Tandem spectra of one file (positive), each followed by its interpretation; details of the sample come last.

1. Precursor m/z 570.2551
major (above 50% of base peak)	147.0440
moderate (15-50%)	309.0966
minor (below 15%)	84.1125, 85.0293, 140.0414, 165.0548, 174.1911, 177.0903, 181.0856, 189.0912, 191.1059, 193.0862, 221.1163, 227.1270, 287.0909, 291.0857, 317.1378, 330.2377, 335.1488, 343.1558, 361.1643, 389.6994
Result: Likely formula C27H36O12 ([M+NH4]+, ion C27H40NO12+). (p = 0.97). Retention time: 4.7 min.
Annotated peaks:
361.1643 C20H25O6+
309.0966 C15H17O7+
291.0857 C15H15O6+
193.0862 C11H13O3+
177.0903 C11H13O2+
165.0548 C9H9O3+
147.0440 C9H7O2+

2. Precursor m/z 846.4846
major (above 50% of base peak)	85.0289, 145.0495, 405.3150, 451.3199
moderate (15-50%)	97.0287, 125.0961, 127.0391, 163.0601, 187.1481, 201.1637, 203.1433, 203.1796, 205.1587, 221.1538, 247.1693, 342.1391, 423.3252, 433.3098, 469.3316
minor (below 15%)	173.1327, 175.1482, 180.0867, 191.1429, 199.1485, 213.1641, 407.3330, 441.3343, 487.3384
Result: Likely formula C42H68O16 ([M+NH4]+, ion C42H72NO16+). Likely class: Prenol lipids. (p = 1.00). Retention time: 4.7 min.
Annotated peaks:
469.3316 C30H45O4+
451.3199 C30H43O3+
433.3098 C30H41O2+
423.3252 C29H43O2+
407.3330 C29H43O+
405.3150 C29H41O+
342.1391 C12H24NO10+
247.1693 C16H23O2+
221.1538 C14H21O2+
213.1641 C16H21+
205.1587 C14H21O+
203.1796 C15H23+
203.1433 C14H19O+
201.1637 C15H21+
199.1485 C15H19+
191.1429 C13H19O+
187.1481 C14H19+
180.0867 C6H14NO5+
175.1482 C13H19+
173.1327 C13H17+
163.0601 C6H11O5+
145.0495 C6H9O4+
127.0391 C6H7O3+
125.0961 C8H13O+
97.0287 C5H5O2+
85.0289 C4H5O2+

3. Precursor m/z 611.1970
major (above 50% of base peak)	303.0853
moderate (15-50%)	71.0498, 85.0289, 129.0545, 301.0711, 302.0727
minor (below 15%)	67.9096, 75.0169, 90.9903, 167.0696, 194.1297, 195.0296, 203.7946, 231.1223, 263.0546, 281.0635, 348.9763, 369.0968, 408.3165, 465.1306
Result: Neohesperidin, COc1ccc(C2CC(=O)c3c(O)cc(OC4OC(CO)C(O)C(O)C4OC4OC(C)C(O)C(O)C4O)cc3O2)cc1O or a close isomer (C28H34O15, [M+H]+). Likely class: Flavonoids. (p = 0.90). Retention time: 4.9 min.
Annotated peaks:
369.0968 C20H17O7+
303.0853 C16H15O6+
301.0711 C16H13O6+
263.0546 C13H11O6+
231.1223 C11H19O5+
195.0296 C9H7O5+
167.0696 C9H11O3+
129.0545 C6H9O3+
85.0289 C4H5O2+
71.0498 C4H7O+
Candidates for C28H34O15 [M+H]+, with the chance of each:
Hesperidin, COc1ccc(C2CC(=O)c3c(O)cc(OC4OC(COC5OC(C)C(O)C(O)C5O)C(O)C(O)C4O)cc3O2)cc1O, p=0.30
Neohesperidin, COc1ccc(C2CC(=O)c3c(O)cc(OC4OC(CO)C(O)C(O)C4OC4OC(C)C(O)C(O)C4O)cc3O2)cc1O, p=0.18
Clematin, COc1cc(C2CC(=O)c3c(O)cc(OC4OC(COC5OC(C)C(O)C(O)C5O)C(O)C(O)C4O)cc3O2)ccc1O, p=0.04
something else, p=0.48

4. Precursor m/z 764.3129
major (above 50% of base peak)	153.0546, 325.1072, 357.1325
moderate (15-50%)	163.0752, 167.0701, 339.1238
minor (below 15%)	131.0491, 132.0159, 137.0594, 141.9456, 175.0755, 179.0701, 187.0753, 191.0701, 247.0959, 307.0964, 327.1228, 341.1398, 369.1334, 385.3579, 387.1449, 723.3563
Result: Likely formula C37H46O16 ([M+NH4]+, ion C37H50NO16+). Likely class: 2-arylbenzofuran flavonoids. (p = 0.96). Retention time: 4.9 min.
Annotated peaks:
387.1449 C21H23O7+
369.1334 C21H21O6+
357.1325 C20H21O6+
341.1398 C20H21O5+
339.1238 C20H19O5+
327.1228 C19H19O5+
325.1072 C19H17O5+
307.0964 C19H15O4+
247.0959 C14H15O4+
191.0701 C11H11O3+
187.0753 C12H11O2+
179.0701 C10H11O3+
175.0755 C11H11O2+
167.0701 C9H11O3+
163.0752 C10H11O2+
153.0546 C8H9O3+
137.0594 C8H9O2+
131.0491 C9H7O+
Candidates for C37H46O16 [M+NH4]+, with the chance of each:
COc1cc(C(O)C(CO)Oc2c(OC)cc(C3Oc4c(OC)cc(C=CCO)cc4C3COC3OC(CO)C(O)C(O)C3O)cc2OC)ccc1O, p=0.12
COc1cc(C(O)C(CO)Oc2c(OC)cc(C3Oc4c(OC)cc(C=CCO)cc4C3CO)cc2OC)ccc1OC1OC(CO)C(O)C(O)C1O (in silico), p=0.03
something else, p=0.85

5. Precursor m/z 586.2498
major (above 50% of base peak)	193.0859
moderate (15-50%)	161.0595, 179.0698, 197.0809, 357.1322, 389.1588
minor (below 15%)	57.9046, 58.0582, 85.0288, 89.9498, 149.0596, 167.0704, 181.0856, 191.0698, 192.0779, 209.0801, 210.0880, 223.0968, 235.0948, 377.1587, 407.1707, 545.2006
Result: Likely formula C27H36O13 ([M+NH4]+, ion C27H40NO13+). (p = 0.99). Retention time: 4.7 min.
Annotated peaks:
407.1707 C21H27O8+
389.1588 C21H25O7+
223.0968 C12H15O4+
209.0801 C11H13O4+
197.0809 C10H13O4+
193.0859 C11H13O3+
191.0698 C11H11O3+
181.0856 C10H13O3+
179.0698 C10H11O3+
167.0704 C9H11O3+
161.0595 C10H9O2+
85.0288 C4H5O2+

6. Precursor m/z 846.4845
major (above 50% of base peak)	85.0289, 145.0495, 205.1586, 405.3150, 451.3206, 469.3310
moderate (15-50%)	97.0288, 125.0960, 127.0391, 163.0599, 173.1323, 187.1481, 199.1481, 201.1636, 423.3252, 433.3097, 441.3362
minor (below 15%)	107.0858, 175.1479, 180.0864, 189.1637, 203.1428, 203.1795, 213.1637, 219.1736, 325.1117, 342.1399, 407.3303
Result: Likely formula C42H68O16 ([M+NH4]+, ion C42H72NO16+). Likely class: Prenol lipids. (p = 1.00). Retention time: 4.8 min.
Annotated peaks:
469.3310 C30H45O4+
451.3206 C30H43O3+
441.3362 C29H45O3+
433.3097 C30H41O2+
423.3252 C29H43O2+
407.3303 C29H43O+
405.3150 C29H41O+
342.1399 C12H24NO10+
325.1117 C12H21O10+
219.1736 C15H23O+
213.1637 C16H21+
205.1586 C14H21O+
203.1795 C15H23+
203.1428 C14H19O+
201.1636 C15H21+
199.1481 C15H19+
189.1637 C14H21+
187.1481 C14H19+
180.0864 C6H14NO5+
175.1479 C13H19+
173.1323 C13H17+
163.0599 C6H11O5+
145.0495 C6H9O4+
127.0391 C6H7O3+
125.0960 C8H13O+
107.0858 C8H11+
97.0288 C5H5O2+
85.0289 C4H5O2+

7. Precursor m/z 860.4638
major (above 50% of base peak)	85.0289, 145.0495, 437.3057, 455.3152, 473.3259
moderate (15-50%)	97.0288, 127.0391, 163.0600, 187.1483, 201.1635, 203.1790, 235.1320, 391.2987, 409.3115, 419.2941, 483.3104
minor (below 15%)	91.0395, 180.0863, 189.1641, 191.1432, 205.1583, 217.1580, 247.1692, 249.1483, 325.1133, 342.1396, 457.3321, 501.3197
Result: Likely formula C42H66O17 ([M+NH4]+, ion C42H70NO17+). Likely class: Prenol lipids. (p = 1.00). Retention time: 4.8 min.
Annotated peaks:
501.3197 C30H45O6+
483.3104 C30H43O5+
473.3259 C29H45O5+
457.3321 C29H45O4+
455.3152 C29H43O4+
437.3057 C29H41O3+
419.2941 C29H39O2+
409.3115 C28H41O2+
391.2987 C28H39O+
342.1396 C12H24NO10+
325.1133 C12H21O10+
249.1483 C15H21O3+
247.1692 C16H23O2+
235.1320 C14H19O3+
217.1580 C15H21O+
205.1583 C14H21O+
203.1790 C15H23+
201.1635 C15H21+
191.1432 C13H19O+
189.1641 C14H21+
187.1483 C14H19+
180.0863 C6H14NO5+
163.0600 C6H11O5+
145.0495 C6H9O4+
127.0391 C6H7O3+
97.0288 C5H5O2+
91.0395 C3H7O3+
85.0289 C4H5O2+

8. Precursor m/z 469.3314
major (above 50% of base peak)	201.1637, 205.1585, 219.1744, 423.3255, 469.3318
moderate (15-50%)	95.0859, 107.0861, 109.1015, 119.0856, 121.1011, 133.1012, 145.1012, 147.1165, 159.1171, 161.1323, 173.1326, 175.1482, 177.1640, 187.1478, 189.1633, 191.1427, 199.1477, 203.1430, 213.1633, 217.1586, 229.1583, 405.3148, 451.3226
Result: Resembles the [M+H]+ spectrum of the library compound (C=C(C)C1CCC2(C(=O)O)CCC3(C)C(CCC4C5(C)CCC(=O)C(C)(C)C5C(O)CC43C)C12, m/z 471.3469); the precursor differs by -H2. So [M+H]+ of C30H44O4. The formula is firmer than the structure. Retention time: 4.9 min.
Annotated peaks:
469.3318 precursor
451.3226 C30H43O3+
405.3148 C29H41O+
229.1583 C16H21O+
219.1744 C15H23O+
217.1586 C15H21O+
213.1633 C16H21+
205.1585 C14H21O+
203.1430 C14H19O+
201.1637 C15H21+
199.1477 C15H19+
191.1427 C13H19O+
189.1633 C14H21+
187.1478 C14H19+
177.1640 C13H21+
175.1482 C13H19+
173.1326 C13H17+
161.1323 C12H17+
159.1171 C12H15+
147.1165 C11H15+
145.1012 C11H13+
133.1012 C10H13+
121.1011 C9H13+
119.0856 C9H11+
109.1015 C8H13+
107.0861 C8H11+
95.0859 C7H11+

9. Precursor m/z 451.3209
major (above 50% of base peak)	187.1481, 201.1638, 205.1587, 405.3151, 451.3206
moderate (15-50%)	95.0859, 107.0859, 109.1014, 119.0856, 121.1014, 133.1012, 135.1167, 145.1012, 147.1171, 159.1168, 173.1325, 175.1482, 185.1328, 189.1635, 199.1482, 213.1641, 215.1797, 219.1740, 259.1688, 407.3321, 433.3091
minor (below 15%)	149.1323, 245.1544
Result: Composition C30H43O3+; not identified further. Likely class: Prenol lipids. (p = 1.00). Retention time: 4.7 min.
Annotated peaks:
451.3206 precursor
433.3091 C30H41O2+
407.3321 C29H43O+
405.3151 C29H41O+
259.1688 C17H23O2+
245.1544 C16H21O2+
219.1740 C15H23O+
215.1797 C16H23+
213.1641 C16H21+
205.1587 C14H21O+
201.1638 C15H21+
199.1482 C15H19+
189.1635 C14H21+
187.1481 C14H19+
185.1328 C14H17+
175.1482 C13H19+
173.1325 C13H17+
159.1168 C12H15+
149.1323 C11H17+
147.1171 C11H15+
145.1012 C11H13+
135.1167 C10H15+
133.1012 C10H13+
121.1014 C9H13+
119.0856 C9H11+
109.1014 C8H13+
107.0859 C8H11+
95.0859 C7H11+

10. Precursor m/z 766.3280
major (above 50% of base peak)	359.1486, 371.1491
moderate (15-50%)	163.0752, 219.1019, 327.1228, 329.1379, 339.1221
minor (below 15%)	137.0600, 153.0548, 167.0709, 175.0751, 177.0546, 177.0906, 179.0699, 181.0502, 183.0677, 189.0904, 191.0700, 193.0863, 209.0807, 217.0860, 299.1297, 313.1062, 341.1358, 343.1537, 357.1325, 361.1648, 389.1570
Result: Likely formula C37H48O16 ([M+NH4]+, ion C37H52NO16+). Likely class: 2-arylbenzofuran flavonoids. (p = 0.97). Retention time: 4.9 min.
Annotated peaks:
371.1491 C21H23O6+
361.1648 C20H25O6+
359.1486 C20H23O6+
357.1325 C20H21O6+
339.1221 C20H19O5+
329.1379 C19H21O5+
327.1228 C19H19O5+
313.1062 C18H17O5+
219.1019 C13H15O3+
209.0807 C11H13O4+
189.0904 C12H13O2+
177.0906 C11H13O2+
177.0546 C10H9O3+
167.0709 C9H11O3+
163.0752 C10H11O2+
153.0548 C8H9O3+
137.0600 C8H9O2+

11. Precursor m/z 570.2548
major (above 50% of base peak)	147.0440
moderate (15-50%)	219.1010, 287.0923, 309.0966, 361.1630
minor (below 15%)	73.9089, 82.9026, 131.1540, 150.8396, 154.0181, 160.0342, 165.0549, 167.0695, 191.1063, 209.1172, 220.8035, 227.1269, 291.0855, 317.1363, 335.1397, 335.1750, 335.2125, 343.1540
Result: Likely formula C27H36O12 ([M+NH4]+, ion C27H40NO12+). (p = 0.96). Retention time: 4.7 min.
Annotated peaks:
309.0966 C15H17O7+
291.0855 C15H15O6+
287.0923 C16H15O5+
227.1269 C12H19O4+
219.1010 C13H15O3+
209.1172 C12H17O3+
165.0549 C9H9O3+
147.0440 C9H7O2+

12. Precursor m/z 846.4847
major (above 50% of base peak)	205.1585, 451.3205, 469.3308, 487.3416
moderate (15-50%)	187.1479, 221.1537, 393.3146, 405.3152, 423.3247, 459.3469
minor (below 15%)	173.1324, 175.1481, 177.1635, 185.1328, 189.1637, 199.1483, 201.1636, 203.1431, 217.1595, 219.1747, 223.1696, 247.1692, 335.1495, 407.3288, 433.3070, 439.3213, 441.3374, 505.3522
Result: Likely formula C42H68O16 ([M+NH4]+, ion C42H72NO16+). Likely class: Prenol lipids. (p = 0.99). Retention time: 4.5 min.
Annotated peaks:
505.3522 C30H49O6+
487.3416 C30H47O5+
469.3308 C30H45O4+
459.3469 C29H47O4+
451.3205 C30H43O3+
441.3374 C29H45O3+
439.3213 C29H43O3+
423.3247 C29H43O2+
405.3152 C29H41O+
393.3146 C28H41O+
335.1495 C18H23O6+
247.1692 C16H23O2+
223.1696 C14H23O2+
221.1537 C14H21O2+
219.1747 C15H23O+
217.1595 C15H21O+
205.1585 C14H21O+
203.1431 C14H19O+
201.1636 C15H21+
199.1483 C15H19+
189.1637 C14H21+
187.1479 C14H19+
185.1328 C14H17+
177.1635 C13H21+
175.1481 C13H19+
173.1324 C13H17+

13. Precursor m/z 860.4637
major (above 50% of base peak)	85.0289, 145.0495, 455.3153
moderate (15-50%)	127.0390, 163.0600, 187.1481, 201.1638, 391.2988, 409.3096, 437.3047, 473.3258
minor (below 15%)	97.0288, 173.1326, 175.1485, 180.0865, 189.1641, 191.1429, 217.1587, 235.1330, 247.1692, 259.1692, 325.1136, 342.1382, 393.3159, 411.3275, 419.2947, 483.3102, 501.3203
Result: Likely formula C42H66O17 ([M+NH4]+, ion C42H70NO17+). Likely class: Prenol lipids. (p = 1.00). Retention time: 4.8 min.
Annotated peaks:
501.3203 C30H45O6+
483.3102 C30H43O5+
473.3258 C29H45O5+
455.3153 C29H43O4+
437.3047 C29H41O3+
419.2947 C29H39O2+
411.3275 C28H43O2+
409.3096 C28H41O2+
393.3159 C28H41O+
391.2988 C28H39O+
342.1382 C12H24NO10+
325.1136 C12H21O10+
259.1692 C17H23O2+
247.1692 C16H23O2+
235.1330 C14H19O3+
217.1587 C15H21O+
201.1638 C15H21+
191.1429 C13H19O+
189.1641 C14H21+
187.1481 C14H19+
180.0865 C6H14NO5+
175.1485 C13H19+
173.1326 C13H17+
163.0600 C6H11O5+
145.0495 C6H9O4+
127.0390 C6H7O3+
97.0288 C5H5O2+
85.0289 C4H5O2+

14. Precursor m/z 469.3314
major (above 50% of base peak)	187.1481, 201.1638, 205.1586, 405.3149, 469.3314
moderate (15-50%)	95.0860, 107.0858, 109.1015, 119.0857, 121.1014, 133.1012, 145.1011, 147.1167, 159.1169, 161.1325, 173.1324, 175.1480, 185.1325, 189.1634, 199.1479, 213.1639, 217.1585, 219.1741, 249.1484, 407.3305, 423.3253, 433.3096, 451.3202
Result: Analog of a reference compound (C=C(C)C1CCC2(C(=O)O)CCC3(C)C(CCC4C5(C)CCC(=O)C(C)(C)C5C(O)CC43C)C12); mass difference -2.0157, -H2. That gives C30H44O4 ([M+H]+). Probably two fewer hydrogens (one more ring or double bond); the site is not known. Treat the relationship as a lead only. Retention time: 4.7 min.
Annotated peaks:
469.3314 precursor
451.3202 C30H43O3+
433.3096 C30H41O2+
407.3305 C29H43O+
405.3149 C29H41O+
219.1741 C15H23O+
217.1585 C15H21O+
213.1639 C16H21+
205.1586 C14H21O+
201.1638 C15H21+
199.1479 C15H19+
189.1634 C14H21+
187.1481 C14H19+
185.1325 C14H17+
175.1480 C13H19+
173.1324 C13H17+
161.1325 C12H17+
159.1169 C12H15+
147.1167 C11H15+
145.1011 C11H13+
133.1012 C10H13+
121.1014 C9H13+
119.0857 C9H11+
109.1015 C8H13+
107.0858 C8H11+
95.0860 C7H11+

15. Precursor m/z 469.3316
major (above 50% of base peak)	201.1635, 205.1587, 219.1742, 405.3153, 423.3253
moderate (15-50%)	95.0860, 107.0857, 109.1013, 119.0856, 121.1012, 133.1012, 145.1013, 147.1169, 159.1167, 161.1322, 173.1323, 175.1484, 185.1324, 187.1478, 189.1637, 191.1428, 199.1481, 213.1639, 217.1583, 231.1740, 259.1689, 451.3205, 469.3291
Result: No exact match. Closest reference: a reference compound, C=C(C)C1CCC2(C(=O)O)CCC3(C)C(CCC4C5(C)CCC(=O)C(C)(C)C5C(O)CC43C)C12 ([M+H]+ 471.3469), shifted by -2.0157 (-H2). Likely C30H44O4, observed as [M+H]+. Likely change: two fewer hydrogens (one more ring or double bond). The link is tentative. Retention time: 4.6 min.
Annotated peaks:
469.3291 precursor
451.3205 C30H43O3+
405.3153 C29H41O+
231.1740 C16H23O+
219.1742 C15H23O+
217.1583 C15H21O+
213.1639 C16H21+
205.1587 C14H21O+
201.1635 C15H21+
199.1481 C15H19+
191.1428 C13H19O+
189.1637 C14H21+
187.1478 C14H19+
185.1324 C14H17+
175.1484 C13H19+
173.1323 C13H17+
161.1322 C12H17+
159.1167 C12H15+
147.1169 C11H15+
145.1013 C11H13+
133.1012 C10H13+
121.1012 C9H13+
119.0856 C9H11+
109.1013 C8H13+
107.0857 C8H11+
95.0860 C7H11+

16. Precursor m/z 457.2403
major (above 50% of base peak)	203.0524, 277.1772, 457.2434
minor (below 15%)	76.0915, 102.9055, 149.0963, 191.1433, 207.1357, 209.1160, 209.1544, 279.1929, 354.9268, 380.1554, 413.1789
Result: Likely formula C21H38O9 ([M+Na]+, ion C21H38NaO9+). Likely class: Prenol lipids. (p = 0.99). Retention time: 4.4 min.
Annotated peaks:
457.2434 precursor
413.1789 C18H30NaO9+
279.1929 C15H28NaO3+
277.1772 C15H26NaO3+
209.1544 C13H21O2+
207.1357 C11H20NaO2+
203.0524 C6H12NaO6+
149.0963 C10H13O+

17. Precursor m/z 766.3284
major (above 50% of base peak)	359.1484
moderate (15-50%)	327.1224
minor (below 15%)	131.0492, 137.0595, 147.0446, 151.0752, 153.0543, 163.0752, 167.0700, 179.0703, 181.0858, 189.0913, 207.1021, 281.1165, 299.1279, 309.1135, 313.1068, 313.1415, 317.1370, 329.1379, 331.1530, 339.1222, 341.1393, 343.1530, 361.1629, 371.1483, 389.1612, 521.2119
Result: Likely formula C37H48O16 ([M+NH4]+, ion C37H52NO16+). Likely class: 2-arylbenzofuran flavonoids. (p = 0.98). Retention time: 4.9 min.
Annotated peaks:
371.1483 C21H23O6+
359.1484 C20H23O6+
341.1393 C20H21O5+
327.1224 C19H19O5+
163.0752 C10H11O2+
153.0543 C8H9O3+
137.0595 C8H9O2+

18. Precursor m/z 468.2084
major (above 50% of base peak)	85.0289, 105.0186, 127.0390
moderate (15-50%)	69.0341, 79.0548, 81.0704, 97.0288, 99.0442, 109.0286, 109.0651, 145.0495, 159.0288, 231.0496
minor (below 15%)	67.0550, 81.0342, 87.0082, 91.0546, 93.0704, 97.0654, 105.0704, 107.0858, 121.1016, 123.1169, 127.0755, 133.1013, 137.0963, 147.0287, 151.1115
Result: Likely formula C19H30O12 ([M+NH4]+, ion C19H34NO12+). (p = 0.91). Retention time: 4.5 min.
Annotated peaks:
231.0496 C9H11O7+
159.0288 C6H7O5+
151.1115 C10H15O+
147.0287 C5H7O5+
145.0495 C6H9O4+
137.0963 C9H13O+
133.1013 C10H13+
127.0755 C7H11O2+
127.0390 C6H7O3+
123.1169 C9H15+
121.1016 C9H13+
109.0651 C7H9O+
109.0286 C6H5O2+
107.0858 C8H11+
105.0704 C8H9+
105.0186 C3H5O4+
99.0442 C5H7O2+
97.0654 C6H9O+
97.0288 C5H5O2+
93.0704 C7H9+
91.0546 C7H7+
87.0082 C3H3O3+
85.0289 C4H5O2+
81.0704 C6H9+
81.0342 C5H5O+
79.0548 C6H7+
69.0341 C4H5O+
67.0550 C5H7+

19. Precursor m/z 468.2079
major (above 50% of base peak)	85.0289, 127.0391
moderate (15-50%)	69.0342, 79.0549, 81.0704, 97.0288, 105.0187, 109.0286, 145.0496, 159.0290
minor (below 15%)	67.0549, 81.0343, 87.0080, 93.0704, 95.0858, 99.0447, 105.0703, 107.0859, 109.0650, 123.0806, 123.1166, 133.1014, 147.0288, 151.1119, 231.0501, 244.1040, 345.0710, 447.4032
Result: Likely formula C19H30O12 ([M+NH4]+, ion C19H34NO12+). (p = 0.91). Retention time: 4.5 min.
Annotated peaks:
244.1040 C7H18NO8+
231.0501 C9H11O7+
159.0290 C6H7O5+
151.1119 C10H15O+
147.0288 C5H7O5+
145.0496 C6H9O4+
133.1014 C10H13+
127.0391 C6H7O3+
123.1166 C9H15+
123.0806 C8H11O+
109.0650 C7H9O+
109.0286 C6H5O2+
107.0859 C8H11+
105.0703 C8H9+
105.0187 C3H5O4+
99.0447 C5H7O2+
97.0288 C5H5O2+
95.0858 C7H11+
93.0704 C7H9+
87.0080 C3H3O3+
85.0289 C4H5O2+
81.0704 C6H9+
81.0343 C5H5O+
79.0549 C6H7+
69.0342 C4H5O+
67.0549 C5H7+

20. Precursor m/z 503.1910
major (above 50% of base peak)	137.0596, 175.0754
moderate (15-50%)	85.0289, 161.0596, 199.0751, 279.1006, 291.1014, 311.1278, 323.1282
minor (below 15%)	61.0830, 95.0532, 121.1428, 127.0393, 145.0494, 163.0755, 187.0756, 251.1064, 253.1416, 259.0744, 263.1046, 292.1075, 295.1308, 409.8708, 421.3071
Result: Composition C26H31O10+; not identified further. (p = 1.00). Retention time: 4.8 min.
Annotated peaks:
323.1282 C20H19O4+
311.1278 C19H19O4+
291.1014 C19H15O3+
279.1006 C18H15O3+
259.0744 C18H11O2+
251.1064 C17H15O2+
199.0751 C13H11O2+
187.0756 C12H11O2+
175.0754 C11H11O2+
163.0755 C10H11O2+
161.0596 C10H9O2+
145.0494 C6H9O4+
137.0596 C8H9O2+
127.0393 C6H7O3+
85.0289 C4H5O2+

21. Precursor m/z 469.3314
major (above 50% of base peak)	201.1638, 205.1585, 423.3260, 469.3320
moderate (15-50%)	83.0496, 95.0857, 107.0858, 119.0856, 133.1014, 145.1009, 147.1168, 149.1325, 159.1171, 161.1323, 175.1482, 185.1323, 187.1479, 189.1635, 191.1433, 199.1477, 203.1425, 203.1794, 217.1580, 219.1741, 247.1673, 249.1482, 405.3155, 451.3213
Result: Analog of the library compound (C=C(C)C1CCC2(C(=O)O)CCC3(C)C(CCC4C5(C)CCC(=O)C(C)(C)C5C(O)CC43C)C12); mass difference -2.0157, -H2. Ion C30H45O4+, neutral C30H44O4. The scaffold is a hypothesis. Retention time: 4.9 min.
Annotated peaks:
469.3320 precursor
451.3213 C30H43O3+
405.3155 C29H41O+
219.1741 C15H23O+
217.1580 C15H21O+
205.1585 C14H21O+
203.1794 C15H23+
203.1425 C14H19O+
201.1638 C15H21+
199.1477 C15H19+
191.1433 C13H19O+
189.1635 C14H21+
187.1479 C14H19+
185.1323 C14H17+
175.1482 C13H19+
161.1323 C12H17+
159.1171 C12H15+
149.1325 C11H17+
147.1168 C11H15+
145.1009 C11H13+
133.1014 C10H13+
119.0856 C9H11+
107.0858 C8H11+
95.0857 C7H11+

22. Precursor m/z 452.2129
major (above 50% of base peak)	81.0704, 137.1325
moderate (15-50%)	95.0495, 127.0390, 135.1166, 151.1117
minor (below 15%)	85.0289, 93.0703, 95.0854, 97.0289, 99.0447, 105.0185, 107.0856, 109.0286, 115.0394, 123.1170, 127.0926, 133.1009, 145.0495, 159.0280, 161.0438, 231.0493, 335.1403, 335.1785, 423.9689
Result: Likely formula C19H30O11 ([M+NH4]+, ion C19H34NO11+). (p = 0.98). Retention time: 4.5 min.
Annotated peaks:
231.0493 C9H11O7+
151.1117 C10H15O+
145.0495 C6H9O4+
137.1325 C10H17+
135.1166 C10H15+
133.1009 C10H13+
127.0390 C6H7O3+
123.1170 C9H15+
109.0286 C6H5O2+
107.0856 C8H11+
105.0185 C3H5O4+
97.0289 C5H5O2+
95.0854 C7H11+
95.0495 C6H7O+
93.0703 C7H9+
85.0289 C4H5O2+
81.0704 C6H9+

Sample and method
Sample origin: Pycnanthemum tenuifolium
MS platform: Orbitrap Fusion
Material: leaf
Setting: botanical garden, adult live plants
Title: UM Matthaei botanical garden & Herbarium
Keywords: Plant peptides
